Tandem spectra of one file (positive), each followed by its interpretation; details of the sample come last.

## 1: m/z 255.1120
STRONG (over 15%):
130.0645 [C9H8N+] / 146.0594 [C9H8NO+] / 148.0387 [C8H6NO2+] / 176.0699 [C10H10NO2+] / 255.1118 [C15H15N2O2+ (precursor)]
WEAK (up to 15%):
80.0490 [C5H6N+] / 92.0430 / 100.1171 / 108.8662
Assignment: The ion is C15H15N2O2+. Confidence 0.99. RT = 5.1 min Collision energy 35.
Chance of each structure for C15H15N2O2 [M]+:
  O=C1Nc2ccccc2C1(O)CC[n+]1ccccc1 (in silico) (0.12)
  not listed (0.88)

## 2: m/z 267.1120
STRONG (over 15%):
267.1116 [C16H15N2O2+ (precursor)]
WEAK (up to 15%):
70.0646 [C4H8N+] / 115.0859 / 153.0651 [C7H9N2O2+] / 181.0751 [C12H9N2+] / 182.0828 [C12H10N2+•] / 206.0829 [C14H10N2+•] / 207.0907 [C14H11N2+] / 208.0985 [C14H12N2+•] / 219.0904 [C15H11N2+] / 221.1062 [C15H13N2+] / 249.1013 [C16H13N2O+] / 250.0903
Assignment: C16H15N2O2+; most likely C16H14N2O2 as [M+H]+. No structure assigned. Confidence 0.90. RT = 5.2 min Collision energy 35.

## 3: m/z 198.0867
STRONG (over 15%):
91.0537 [C7H7+] / 110.0707 [C5H8N3+] / 170.0917 [C7H12N3O2+]
WEAK (up to 15%):
54.9075 / 80.9671 / 83.0598 [C4H7N2+] / 93.0441 [C5H5N2+] / 111.1423 / 152.0163 / 191.8455 / 192.1632
Assignment: C8H12N3O3+; most likely C8H11N3O3 as [M+H]+. No structure assigned. Likely class: Carboxylic acids and derivatives. Confidence 0.96. RT = 5.4 min Collision energy 35.
Chance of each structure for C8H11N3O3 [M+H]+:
  N-Acetylhistidine, CC(=O)NC(Cc1cnc[nH]1)C(=O)O (0.49)
  methyl (2S)-2-formamido-3-(1H-imidazol-5-yl)propanoate, COC(=O)C(Cc1cnc[nH]1)NC=O (0.27)
  not listed (0.24)

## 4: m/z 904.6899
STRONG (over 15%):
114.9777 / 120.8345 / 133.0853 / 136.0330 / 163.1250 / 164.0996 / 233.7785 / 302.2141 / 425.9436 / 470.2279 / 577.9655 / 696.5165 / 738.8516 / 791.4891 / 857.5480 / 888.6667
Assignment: Unassigned. RT = 5.8 min Collision energy 35.

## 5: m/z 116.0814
STRONG (over 15%):
56.0491 [C3H6N+] / 67.9078 / 70.0648 / 72.0552 / 74.0597 [C3H8NO+] / 86.0709 [C3H8N3+] / 88.9705 / 98.0959 / 116.0813 [C4H10N3O+ (precursor)]
Assignment: C4H10N3O+; most likely C4H9N3O as [M+H]+. No structure assigned. Confidence 0.91. RT = 5.8 min Collision energy 35.

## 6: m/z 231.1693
STRONG (over 15%):
70.0649 [C4H8N+] / 72.0804 [C4H10N+] / 86.0960 [C5H12N+] / 172.0960 [C8H14NO3+]
WEAK (up to 15%):
55.0540 [C4H7+] / 137.1392 / 142.9185
Assignment: C11H23N2O3+; most likely C11H22N2O3 as [M+H]+. No structure assigned. Confidence 0.97. RT = 6.1 min Collision energy 35.
Chance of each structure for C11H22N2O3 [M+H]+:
  ValylIsoleucine, CCC(C)C(NC(=O)C(N)C(C)C)C(=O)O (0.07)
  Valylleucine, CC(C)CC(NC(=O)C(N)C(C)C)C(=O)O (0.03)
  not listed (0.90)

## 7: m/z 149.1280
STRONG (over 15%):
71.0726 / 88.0752 [C4H10NO+]
WEAK (up to 15%):
56.0491 [C3H6N+] / 58.0648 [C3H8N+] / 70.0648 / 72.0803 [C4H10N+] / 126.0544
Assignment: The ion is C6H17N2O2+. Confidence 0.99. RT = 6.2 min Collision energy 35.

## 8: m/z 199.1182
STRONG (over 15%):
72.0440 [C3H6NO+] / 74.0960 [C4H12N+] / 86.0596 [C4H8NO+] / 100.0751 [C5H10NO+] / 182.0917 [C8H12N3O2+]
WEAK (up to 15%):
53.9447 / 55.0539 [C4H7+] / 83.0851 [C6H11+] / 199.1178 [C8H15N4O2+ (precursor)]
Assignment: The ion is C8H15N4O2+. Confidence 0.95. RT = 6.5 min Collision energy 35.

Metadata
Species: Homo sapiens
Instrument: Obitrap ID-X Tribrid
Study design: Human tibial bone from four body donors was sampled fresh and again after skeletonisation outdoors at several post-mortem intervals. Metabolomics and lipidomics were run to find markers that separate fresh from decomposed bone and estimate the post-mortem interval.
Run details: time: 790 days post-mortem; method: HILIC, positive ESI, metabolomics; material: tibial bone; decomposition stage: Skeletonised; clinical group: deceased body donor
Dataset: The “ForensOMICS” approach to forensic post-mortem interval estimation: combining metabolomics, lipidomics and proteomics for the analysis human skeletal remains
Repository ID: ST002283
